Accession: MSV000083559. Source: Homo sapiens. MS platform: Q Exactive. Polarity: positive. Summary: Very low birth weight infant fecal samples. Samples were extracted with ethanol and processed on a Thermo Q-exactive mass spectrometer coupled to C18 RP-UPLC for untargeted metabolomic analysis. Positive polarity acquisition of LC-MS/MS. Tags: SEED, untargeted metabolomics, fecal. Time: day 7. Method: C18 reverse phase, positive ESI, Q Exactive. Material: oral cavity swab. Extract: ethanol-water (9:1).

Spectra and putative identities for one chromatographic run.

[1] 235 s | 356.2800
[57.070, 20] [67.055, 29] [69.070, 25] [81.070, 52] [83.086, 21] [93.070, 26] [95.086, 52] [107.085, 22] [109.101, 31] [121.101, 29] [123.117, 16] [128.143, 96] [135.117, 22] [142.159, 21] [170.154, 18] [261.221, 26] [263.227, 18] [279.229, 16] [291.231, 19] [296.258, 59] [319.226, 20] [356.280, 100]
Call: Best ion formula, uncertain: C20H38NO4+. Estimated probability 0.80.
Fragment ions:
- 57.070 C4H9+
- 67.055 C5H7+
- 69.070 C5H9+
- 81.070 C6H9+
- 83.086 C6H11+
- 93.070 C7H9+
- 95.086 C7H11+
- 107.085 C8H11+
- 109.101 C8H13+
- 123.117 C9H15+
- 128.143 C8H18N+
- 135.117 C10H15+
- 142.159 C9H20N+
- 170.154 C10H20NO+ (C10H18O3 lost)
- 261.221 C18H29O+ (C2H9NO3 lost)
- 291.231 C19H31O2+ (CH7NO2 lost)
- 296.258 C18H34NO2+ (C2H4O2 lost)
- 356.280 C20H38NO4+ (precursor)

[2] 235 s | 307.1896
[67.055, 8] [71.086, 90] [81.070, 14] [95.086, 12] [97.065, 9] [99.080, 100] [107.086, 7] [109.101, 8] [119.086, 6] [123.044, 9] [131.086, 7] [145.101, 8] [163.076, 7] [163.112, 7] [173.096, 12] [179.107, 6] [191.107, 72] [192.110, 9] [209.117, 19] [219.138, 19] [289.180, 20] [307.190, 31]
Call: The ion is C18H27O4+. Estimated probability 1.00.
Fragment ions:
- 67.055 C5H7+
- 71.086 C5H11+
- 81.070 C6H9+
- 95.086 C7H11+
- 97.065 C6H9O+
- 99.080 C6H11O+
- 107.086 C8H11+
- 109.101 C8H13+ (C10H14O4 lost)
- 119.086 C9H11+ (C9H16O4 lost)
- 123.044 C7H7O2+ (C11H20O2 lost)
- 131.086 C10H11+ (C8H16O4 lost)
- 145.101 C11H13+ (C7H14O4 lost)
- 163.076 C10H11O2+ (C8H16O2 lost)
- 163.112 C11H15O+ (C7H12O3 lost)
- 173.096 C12H13O+ (C6H14O3 lost)
- 179.107 C11H15O2+ (C7H12O2 lost)
- 191.107 C12H15O2+ (C6H12O2 lost)
- 209.117 C12H17O3+ (C6H10O lost)
- 219.138 C14H19O2+ (C4H8O2 lost)
- 289.180 C18H25O3+ (H2O lost)
- 307.190 C18H27O4+ (precursor)

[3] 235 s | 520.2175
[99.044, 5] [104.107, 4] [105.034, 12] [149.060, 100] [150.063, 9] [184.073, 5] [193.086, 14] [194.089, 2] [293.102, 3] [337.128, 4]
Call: Ion C26H34NO10+, likely [M+NH4]+ of C26H30O10; structure open. Likely class: Benzene and substituted derivatives. Estimated probability 0.97.
Fragment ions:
- 99.044 C5H7O2+
- 105.034 C7H5O+
- 149.060 C9H9O2+
- 193.086 C11H13O3+
Possible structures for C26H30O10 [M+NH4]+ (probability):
- O=C(CCC(=O)OCCOCCOC(=O)c1ccccc1)OCCOCCOC(=O)c1ccccc1 (in silico): 0.23
- other: 0.77

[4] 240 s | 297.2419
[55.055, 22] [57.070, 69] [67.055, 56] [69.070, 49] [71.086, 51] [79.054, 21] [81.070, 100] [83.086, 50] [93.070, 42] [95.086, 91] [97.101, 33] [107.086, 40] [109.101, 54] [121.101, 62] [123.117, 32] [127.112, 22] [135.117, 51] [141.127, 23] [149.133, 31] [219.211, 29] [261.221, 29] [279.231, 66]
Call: The ion is C18H33O3+. Estimated probability 1.00.
Fragment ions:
- 55.055 C4H7+
- 57.070 C4H9+
- 67.055 C5H7+
- 69.070 C5H9+
- 71.086 C5H11+
- 79.054 C6H7+
- 81.070 C6H9+
- 83.086 C6H11+
- 93.070 C7H9+
- 95.086 C7H11+
- 97.101 C7H13+
- 107.086 C8H11+ (C10H22O3 lost)
- 109.101 C8H13+ (C10H20O3 lost)
- 123.117 C9H15+ (C9H18O3 lost)
- 127.112 C8H15O+ (C10H18O2 lost)
- 135.117 C10H15+ (C8H18O3 lost)
- 141.127 C9H17O+ (C9H16O2 lost)
- 149.133 C11H17+ (C7H16O3 lost)
- 219.211 C16H27+ (C2H6O3 lost)
- 261.221 C18H29O+ (2 H2O lost)
- 279.231 C18H31O2+ (H2O lost)

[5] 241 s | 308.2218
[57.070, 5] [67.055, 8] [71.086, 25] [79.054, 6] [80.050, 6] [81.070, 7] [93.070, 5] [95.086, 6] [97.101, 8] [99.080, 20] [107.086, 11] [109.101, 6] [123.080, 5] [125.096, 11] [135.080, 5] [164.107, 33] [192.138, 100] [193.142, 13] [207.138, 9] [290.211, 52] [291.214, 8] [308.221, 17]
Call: The ion is C18H30NO3+. Estimated probability 0.99.
Fragment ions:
- 57.070 C4H9+
- 67.055 C5H7+
- 71.086 C5H11+
- 79.054 C6H7+
- 80.050 C5H6N+
- 81.070 C6H9+
- 93.070 C7H9+
- 95.086 C7H11+
- 97.101 C7H13+
- 99.080 C6H11O+
- 107.086 C8H11+
- 109.101 C8H13+ (C10H17NO3 lost)
- 123.080 C8H11O+ (C10H19NO2 lost)
- 125.096 C8H13O+ (C10H17NO2 lost)
- 135.080 C9H11O+ (C9H19NO2 lost)
- 164.107 C10H14NO+ (C8H16O2 lost)
- 192.138 C12H18NO+ (C6H12O2 lost)
- 207.138 C13H19O2+ (C5H11NO lost)
- 290.211 C18H28NO2+ (H2O lost)
- 308.221 C18H30NO3+ (precursor)

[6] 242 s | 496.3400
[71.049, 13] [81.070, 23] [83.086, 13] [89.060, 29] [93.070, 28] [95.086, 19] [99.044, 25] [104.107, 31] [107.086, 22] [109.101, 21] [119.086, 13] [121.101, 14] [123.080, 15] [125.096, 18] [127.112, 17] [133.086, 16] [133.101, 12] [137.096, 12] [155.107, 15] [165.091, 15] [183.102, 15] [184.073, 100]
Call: Level 3: LPC 16:0 | C24H50NO7P | [M+H]+. The spectrum gives chain length, not branching or attachment site.
Fragment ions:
- 71.049 C4H7O+
- 81.070 C6H9+
- 83.086 C6H11+
- 93.070 C7H9+
- 95.086 C7H11+
- 99.044 C5H7O2+
- 104.107 C5H14NO+
- 107.086 C8H11+
- 109.101 C8H13+
- 119.086 C9H11+
- 123.080 C8H11O+
- 125.096 C8H13O+
- 127.112 C8H15O+
- 133.101 C10H13+
- 137.096 C9H13O+
- 155.107 C9H15O2+
- 165.091 C10H13O2+
- 183.102 C10H15O3+
- 184.073 C5H15NO4P+

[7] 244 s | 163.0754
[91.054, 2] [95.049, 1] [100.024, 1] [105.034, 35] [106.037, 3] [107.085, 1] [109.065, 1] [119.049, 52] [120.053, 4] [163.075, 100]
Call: The ion is C10H11O2+. May be an in-source fragment. Estimated probability 1.00.
Fragment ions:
- 105.034 C7H5O+ (C3H6O lost)
- 119.049 C8H7O+ (C2H4O lost)
- 163.075 C10H11O2+ (precursor)

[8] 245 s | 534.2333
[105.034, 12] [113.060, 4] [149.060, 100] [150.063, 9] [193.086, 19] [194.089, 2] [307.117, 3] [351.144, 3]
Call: Ion C27H36NO10+, likely [M+NH4]+ of C27H32O10; structure open. Likely class: Benzene and substituted derivatives. Estimated probability 0.97.
Fragment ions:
- 105.034 C7H5O+
- 113.060 C6H9O2+
- 149.060 C9H9O2+
- 193.086 C11H13O3+
Possible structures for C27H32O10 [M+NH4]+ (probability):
- O=C(CCCC(=O)OCCOCCOC(=O)c1ccccc1)OCCOCCOC(=O)c1ccccc1 (in silico): 0.20
- other: 0.80

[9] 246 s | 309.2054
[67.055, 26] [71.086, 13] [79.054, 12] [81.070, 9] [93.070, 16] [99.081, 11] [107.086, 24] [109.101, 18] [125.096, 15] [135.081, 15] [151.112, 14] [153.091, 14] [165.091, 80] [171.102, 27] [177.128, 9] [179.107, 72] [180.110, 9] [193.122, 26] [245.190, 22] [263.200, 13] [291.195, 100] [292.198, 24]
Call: The ion is C18H29O4+. Estimated probability 0.99.
Fragment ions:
- 67.055 C5H7+
- 71.086 C5H11+
- 79.054 C6H7+
- 81.070 C6H9+
- 93.070 C7H9+
- 99.081 C6H11O+
- 107.086 C8H11+
- 109.101 C8H13+
- 125.096 C8H13O+ (C10H16O3 lost)
- 135.081 C9H11O+ (C9H18O3 lost)
- 151.112 C10H15O+ (C8H14O3 lost)
- 153.091 C9H13O2+ (C9H16O2 lost)
- 165.091 C10H13O2+ (C8H16O2 lost)
- 171.102 C9H15O3+ (C9H14O lost)
- 177.128 C12H17O+ (C6H12O3 lost)
- 179.107 C11H15O2+ (C7H14O2 lost)
- 193.122 C12H17O2+ (C6H12O2 lost)
- 245.190 C17H25O+ (CH2O2 + H2O lost)
- 263.200 C17H27O2+ (CH2O2 lost)
- 291.195 C18H27O3+ (H2O lost)

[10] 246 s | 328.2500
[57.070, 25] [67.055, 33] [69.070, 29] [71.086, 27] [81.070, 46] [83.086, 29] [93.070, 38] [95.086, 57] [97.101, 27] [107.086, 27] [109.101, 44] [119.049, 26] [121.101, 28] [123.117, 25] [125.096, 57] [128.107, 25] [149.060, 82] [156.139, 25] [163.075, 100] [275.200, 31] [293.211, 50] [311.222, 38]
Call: The ion is C18H34NO4+. Estimated probability 1.00.
Fragment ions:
- 57.070 C4H9+
- 67.055 C5H7+
- 69.070 C5H9+
- 71.086 C5H11+
- 81.070 C6H9+
- 83.086 C6H11+
- 93.070 C7H9+
- 95.086 C7H11+
- 97.101 C7H13+
- 107.086 C8H11+
- 109.101 C8H13+
- 119.049 C8H7O+
- 123.117 C9H15+
- 125.096 C8H13O+
- 149.060 C9H9O2+ (C9H25NO2 lost)
- 156.139 C9H18NO+ (C9H16O3 lost)
- 163.075 C10H11O2+ (C8H23NO2 lost)
- 275.200 C18H27O2+ (2 H2O + NH3 lost)
- 293.211 C18H29O3+ (H2O + NH3 lost)
- 311.222 C18H31O4+ (NH3 lost)

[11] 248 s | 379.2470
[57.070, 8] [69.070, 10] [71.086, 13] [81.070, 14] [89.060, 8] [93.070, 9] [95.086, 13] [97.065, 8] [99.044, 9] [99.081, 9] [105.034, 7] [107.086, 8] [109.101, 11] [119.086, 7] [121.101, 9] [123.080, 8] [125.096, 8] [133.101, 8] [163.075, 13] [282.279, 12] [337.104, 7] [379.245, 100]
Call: Best ion formula, uncertain: C22H35O5+. Estimated probability 0.86.
Fragment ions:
- 57.070 C4H9+
- 69.070 C5H9+
- 71.086 C5H11+
- 81.070 C6H9+
- 93.070 C7H9+
- 95.086 C7H11+
- 97.065 C6H9O+
- 99.044 C5H7O2+
- 99.081 C6H11O+
- 105.034 C7H5O+
- 107.086 C8H11+
- 109.101 C8H13+
- 119.086 C9H11+
- 123.080 C8H11O+
- 125.096 C8H13O+
- 133.101 C10H13+
- 163.075 C10H11O2+
- 379.245 C22H35O5+ (precursor)

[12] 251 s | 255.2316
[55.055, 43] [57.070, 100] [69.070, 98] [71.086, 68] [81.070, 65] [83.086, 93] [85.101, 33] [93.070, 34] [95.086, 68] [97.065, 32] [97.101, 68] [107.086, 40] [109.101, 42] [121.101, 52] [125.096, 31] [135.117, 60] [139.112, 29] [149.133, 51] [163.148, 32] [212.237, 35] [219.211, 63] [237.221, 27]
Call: The ion is C16H31O2+. Likely class: Fatty Acyls. Estimated probability 1.00.
Fragment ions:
- 55.055 C4H7+
- 57.070 C4H9+ (C12H22O2 lost)
- 69.070 C5H9+ (C11H22O2 lost)
- 71.086 C5H11+ (C11H20O2 lost)
- 81.070 C6H9+ (C10H22O2 lost)
- 83.086 C6H11+ (C10H20O2 lost)
- 85.101 C6H13+ (C10H18O2 lost)
- 93.070 C7H9+ (C9H22O2 lost)
- 95.086 C7H11+ (C9H20O2 lost)
- 97.065 C6H9O+ (C10H22O lost)
- 97.101 C7H13+ (C9H18O2 lost)
- 107.086 C8H11+ (C8H20O2 lost)
- 109.101 C8H13+ (C8H18O2 lost)
- 125.096 C8H13O+ (C8H18O lost)
- 135.117 C10H15+ (C6H16O2 lost)
- 139.112 C9H15O+ (C7H16O lost)
- 219.211 C16H27+ (2 H2O lost)
- 237.221 C16H29O+ (H2O lost)

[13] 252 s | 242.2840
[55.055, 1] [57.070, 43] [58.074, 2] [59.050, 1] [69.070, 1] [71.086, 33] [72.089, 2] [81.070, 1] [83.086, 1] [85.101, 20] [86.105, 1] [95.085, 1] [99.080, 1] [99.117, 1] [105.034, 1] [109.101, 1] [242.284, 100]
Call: The ion is C16H36N+. Likely class: Organonitrogen compounds. Estimated probability 1.00.
Fragment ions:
- 57.070 C4H9+ (C12H27N lost)
- 71.086 C5H11+ (C11H25N lost)
- 85.101 C6H13+ (C10H23N lost)
- 242.284 C16H36N+ (precursor)

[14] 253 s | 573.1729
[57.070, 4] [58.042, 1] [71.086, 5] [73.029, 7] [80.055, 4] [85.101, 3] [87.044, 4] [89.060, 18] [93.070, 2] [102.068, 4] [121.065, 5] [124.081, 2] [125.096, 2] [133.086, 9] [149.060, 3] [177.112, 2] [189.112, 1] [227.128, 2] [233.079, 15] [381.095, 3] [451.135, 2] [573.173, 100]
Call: Ion C30H30NaO10+, likely [M+Na]+ of C30H30O10; structure open. Another ion of the same compound would help confirm this. Estimated probability 0.92.
Fragment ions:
- 57.070 C4H9+
- 71.086 C5H11+
- 73.029 C3H5O2+
- 85.101 C6H13+
- 87.044 C4H7O2+
- 89.060 C4H9O2+
- 93.070 C7H9+
- 121.065 C8H9O+
- 125.096 C8H13O+
- 133.086 C6H13O3+
- 149.060 C9H9O2+
- 177.112 C8H17O4+
- 189.112 C9H17O4+
- 227.128 C12H19O4+
- 233.079 C11H14NaO4+
- 451.135 C23H24NaO8+ (C7H6O2 lost)
- 573.173 C30H30NaO10+ (precursor)

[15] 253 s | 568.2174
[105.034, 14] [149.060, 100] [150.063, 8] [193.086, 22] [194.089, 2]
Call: Ion C30H34NO10+, likely [M+NH4]+ of C30H30O10; structure open. Estimated probability 0.99.
Fragment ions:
- 105.034 C7H5O+
- 149.060 C9H9O2+
- 193.086 C11H13O3+
Possible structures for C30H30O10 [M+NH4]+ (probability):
- O=C(OCCOCCOC(=O)c1ccccc1C(=O)OCCOCCOC(=O)c1ccccc1)c1ccccc1 (in silico): 0.19
- other: 0.81

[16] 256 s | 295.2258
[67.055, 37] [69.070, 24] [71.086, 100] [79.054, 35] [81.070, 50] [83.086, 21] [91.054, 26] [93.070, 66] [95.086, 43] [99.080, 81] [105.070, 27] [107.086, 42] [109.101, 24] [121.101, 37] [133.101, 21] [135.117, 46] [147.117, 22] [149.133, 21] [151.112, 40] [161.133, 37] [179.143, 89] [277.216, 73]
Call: FA 18:3;O, C18H30O3, [M+H]+ (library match). Belongs to fatty acid.
Fragment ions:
- 67.055 C5H7+
- 69.070 C5H9+
- 71.086 C5H11+
- 79.054 C6H7+
- 81.070 C6H9+
- 83.086 C6H11+
- 91.054 C7H7+
- 93.070 C7H9+
- 95.086 C7H11+
- 99.080 C6H11O+ (C12H20O2 lost)
- 105.070 C8H9+ (C10H22O3 lost)
- 107.086 C8H11+ (C10H20O3 lost)
- 109.101 C8H13+ (C10H18O3 lost)
- 133.101 C10H13+ (C8H18O3 lost)
- 135.117 C10H15+ (C8H16O3 lost)
- 147.117 C11H15+ (C7H16O3 lost)
- 149.133 C11H17+ (C7H14O3 lost)
- 151.112 C10H15O+ (C8H16O2 lost)
- 161.133 C12H17+ (C6H14O3 lost)
- 179.143 C12H19O+ (C6H12O2 lost)
- 277.216 C18H29O2+ (H2O lost)

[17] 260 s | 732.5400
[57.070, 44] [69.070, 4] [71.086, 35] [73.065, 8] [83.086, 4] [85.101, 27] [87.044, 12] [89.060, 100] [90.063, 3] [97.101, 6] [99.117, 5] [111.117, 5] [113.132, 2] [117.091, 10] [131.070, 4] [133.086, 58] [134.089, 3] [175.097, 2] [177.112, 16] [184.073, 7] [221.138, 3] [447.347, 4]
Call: Ion C36H78NO13+, likely [M+NH4]+ of C36H74O13; structure open. Likely class: Organooxygen compounds. Estimated probability 0.92.
Fragment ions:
- 57.070 C4H9+
- 69.070 C5H9+
- 71.086 C5H11+
- 73.065 C4H9O+
- 85.101 C6H13+
- 87.044 C4H7O2+
- 89.060 C4H9O2+
- 97.101 C7H13+
- 99.117 C7H15+
- 111.117 C8H15+
- 117.091 C6H13O2+
- 133.086 C6H13O3+
- 177.112 C8H17O4+
Possible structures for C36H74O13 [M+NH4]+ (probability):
- CCCCCCCCCCCCOCCOCCOCCOCCOCCOCCOCCOCCOCCOCCOCCOCCO: 0.46
- other: 0.54

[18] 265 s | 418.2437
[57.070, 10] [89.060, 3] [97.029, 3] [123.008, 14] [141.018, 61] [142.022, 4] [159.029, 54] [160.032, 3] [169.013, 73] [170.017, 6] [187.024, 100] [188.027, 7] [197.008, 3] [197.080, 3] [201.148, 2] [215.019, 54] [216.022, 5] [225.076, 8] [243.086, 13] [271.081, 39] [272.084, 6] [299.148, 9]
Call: Ion C20H36NO8+, likely [M+NH4]+ of C20H32O8; structure open. Likely class: Carboxylic acids and derivatives. Estimated probability 0.98.
Fragment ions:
- 57.070 C4H9+
- 141.018 C6H5O4+
- 159.029 C6H7O5+
- 169.013 C7H5O5+
- 187.024 C7H7O6+
- 215.019 C8H7O7+
- 225.076 C11H13O5+ (C9H23NO3 lost)
- 243.086 C11H15O6+ (C9H21NO2 lost)
- 299.148 C15H23O6+ (C5H13NO2 lost)

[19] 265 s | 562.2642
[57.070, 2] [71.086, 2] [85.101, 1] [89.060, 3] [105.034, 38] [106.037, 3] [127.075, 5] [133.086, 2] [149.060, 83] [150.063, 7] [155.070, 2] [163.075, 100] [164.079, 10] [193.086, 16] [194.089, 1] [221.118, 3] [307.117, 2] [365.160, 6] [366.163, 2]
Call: Ion C29H40NO10+, likely [M+NH4]+ of C29H36O10; structure open. Likely class: Benzene and substituted derivatives. Estimated probability 0.90.
Fragment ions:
- 105.034 C7H5O+
- 127.075 C7H11O2+
- 149.060 C9H9O2+
- 163.075 C10H11O2+
- 193.086 C11H13O3+
- 365.160 C19H25O7+ (C10H15NO3 lost)

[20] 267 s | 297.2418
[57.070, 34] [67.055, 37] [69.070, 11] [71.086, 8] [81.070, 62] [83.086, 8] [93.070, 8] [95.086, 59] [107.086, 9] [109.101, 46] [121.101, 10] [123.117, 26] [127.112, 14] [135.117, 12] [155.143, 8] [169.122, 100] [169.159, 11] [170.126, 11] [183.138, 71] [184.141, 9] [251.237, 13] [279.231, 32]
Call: The ion is C18H33O3+. Estimated probability 1.00.
Fragment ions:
- 57.070 C4H9+
- 67.055 C5H7+
- 69.070 C5H9+
- 71.086 C5H11+
- 81.070 C6H9+
- 83.086 C6H11+
- 93.070 C7H9+
- 95.086 C7H11+
- 107.086 C8H11+ (C10H22O3 lost)
- 109.101 C8H13+ (C10H20O3 lost)
- 123.117 C9H15+ (C9H18O3 lost)
- 127.112 C8H15O+ (C10H18O2 lost)
- 135.117 C10H15+ (C8H18O3 lost)
- 155.143 C10H19O+ (C8H14O2 lost)
- 169.122 C10H17O2+ (C8H16O lost)
- 169.159 C11H21O+ (C7H12O2 lost)
- 183.138 C11H19O2+ (C7H14O lost)
- 251.237 C17H31O+ (CH2O2 lost)
- 279.231 C18H31O2+ (H2O lost)

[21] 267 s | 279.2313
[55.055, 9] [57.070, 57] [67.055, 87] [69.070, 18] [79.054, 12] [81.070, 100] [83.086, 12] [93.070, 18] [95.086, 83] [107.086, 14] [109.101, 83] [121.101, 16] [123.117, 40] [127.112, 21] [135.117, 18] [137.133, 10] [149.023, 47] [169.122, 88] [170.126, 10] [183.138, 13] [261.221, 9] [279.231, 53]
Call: The ion is C18H31O2+. Likely class: Fatty Acyls. Estimated probability 1.00.
Fragment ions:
- 55.055 C4H7+
- 57.070 C4H9+
- 67.055 C5H7+
- 69.070 C5H9+
- 79.054 C6H7+
- 81.070 C6H9+ (C12H22O2 lost)
- 83.086 C6H11+ (C12H20O2 lost)
- 93.070 C7H9+ (C11H22O2 lost)
- 95.086 C7H11+ (C11H20O2 lost)
- 107.086 C8H11+ (C10H20O2 lost)
- 109.101 C8H13+ (C10H18O2 lost)
- 123.117 C9H15+ (C9H16O2 lost)
- 127.112 C8H15O+ (C10H16O lost)
- 135.117 C10H15+ (C8H16O2 lost)
- 137.133 C10H17+ (C8H14O2 lost)
- 169.122 C10H17O2+ (C8H14 lost)
- 183.138 C11H19O2+ (C7H12 lost)
- 261.221 C18H29O+ (H2O lost)
- 279.231 C18H31O2+ (precursor)

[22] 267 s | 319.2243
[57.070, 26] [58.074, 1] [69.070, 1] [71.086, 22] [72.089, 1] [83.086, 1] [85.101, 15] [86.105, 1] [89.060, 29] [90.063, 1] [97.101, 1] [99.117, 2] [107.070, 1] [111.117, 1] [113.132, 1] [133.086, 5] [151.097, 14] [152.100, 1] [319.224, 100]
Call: The ion is C18H32NaO3+. Another ion of the same compound would help confirm this. Estimated probability 0.97.
Fragment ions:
- 57.070 C4H9+
- 71.086 C5H11+
- 85.101 C6H13+
- 99.117 C7H15+
- 107.070 C4H11O3+
- 319.224 C18H32NaO3+ (precursor)

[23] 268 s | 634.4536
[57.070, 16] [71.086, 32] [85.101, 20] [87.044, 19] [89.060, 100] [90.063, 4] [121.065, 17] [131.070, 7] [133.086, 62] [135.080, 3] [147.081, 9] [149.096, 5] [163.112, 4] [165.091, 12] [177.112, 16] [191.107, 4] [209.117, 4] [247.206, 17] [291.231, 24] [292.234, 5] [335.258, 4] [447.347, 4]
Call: Nonoxynol-9, C33H60O10, [M+NH4]+, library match (level 2). SMILES OCCOCCOCCOCCOCCOCCOCCOCCOCCOc1ccc(CCCCCCCCC)cc1. Belongs to Benzenoids > Phenol ethers.
Fragment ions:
- 57.070 C4H9+
- 71.086 C5H11+
- 85.101 C6H13+
- 87.044 C4H7O2+
- 89.060 C4H9O2+
- 121.065 C8H9O+
- 131.070 C6H11O3+
- 133.086 C6H13O3+
- 135.080 C9H11O+
- 147.081 C10H11O+
- 149.096 C10H13O+
- 163.112 C11H15O+
- 165.091 C10H13O2+
- 177.112 C8H17O4+
- 191.107 C12H15O2+
- 209.117 C12H17O3+
- 247.206 C17H27O+
- 291.231 C19H31O2+
- 335.258 C21H35O3+

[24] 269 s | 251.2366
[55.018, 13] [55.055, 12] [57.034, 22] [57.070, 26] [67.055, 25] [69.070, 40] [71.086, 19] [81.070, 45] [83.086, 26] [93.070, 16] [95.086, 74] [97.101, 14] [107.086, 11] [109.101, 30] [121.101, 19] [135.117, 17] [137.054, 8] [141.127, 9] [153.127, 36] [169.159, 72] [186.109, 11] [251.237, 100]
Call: The ion is C17H31O+. Likely class: Organooxygen compounds. Estimated probability 1.00.
Fragment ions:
- 55.018 C3H3O+ (C14H28 lost)
- 55.055 C4H7+ (C13H24O lost)
- 57.034 C3H5O+ (C14H26 lost)
- 57.070 C4H9+ (C13H22O lost)
- 67.055 C5H7+ (C12H24O lost)
- 69.070 C5H9+ (C12H22O lost)
- 71.086 C5H11+ (C12H20O lost)
- 81.070 C6H9+ (C11H22O lost)
- 83.086 C6H11+ (C11H20O lost)
- 93.070 C7H9+ (C10H22O lost)
- 95.086 C7H11+ (C10H20O lost)
- 97.101 C7H13+ (C10H18O lost)
- 107.086 C8H11+ (C9H20O lost)
- 109.101 C8H13+ (C9H18O lost)
- 135.117 C10H15+ (C7H16O lost)
- 141.127 C9H17O+ (C8H14 lost)
- 153.127 C10H17O+ (C7H14 lost)
- 169.159 C11H21O+ (C6H10 lost)
- 251.237 C17H31O+ (precursor)

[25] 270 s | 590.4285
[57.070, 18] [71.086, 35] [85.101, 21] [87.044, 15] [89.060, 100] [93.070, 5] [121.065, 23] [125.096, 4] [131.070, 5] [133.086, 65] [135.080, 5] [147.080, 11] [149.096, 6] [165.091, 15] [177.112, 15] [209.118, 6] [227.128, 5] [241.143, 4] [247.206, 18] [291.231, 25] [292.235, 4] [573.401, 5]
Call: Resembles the [M+NH4]+ spectrum of Nonoxynol-9 (CCCCCCCCCc1ccc(OCCOCCOCCOCCOCCOCCOCCOCCOCCO)cc1, m/z 634.4525); the precursor differs by -C2H4O. (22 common, 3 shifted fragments) Ion C31H60NO9+, neutral C31H56O9. The formula is firmer than the structure.
Fragment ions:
- 57.070 C4H9+
- 71.086 C5H11+
- 85.101 C6H13+
- 87.044 C4H7O2+
- 93.070 C7H9+
- 121.065 C8H9O+
- 131.070 C6H11O3+
- 135.080 C9H11O+
- 147.080 C10H11O+
- 149.096 C10H13O+
- 165.091 C10H13O2+
- 209.118 C12H17O3+
- 247.206 C17H27O+
- 291.231 C19H31O2+
- 573.401 C31H57O9+ (NH3 lost)
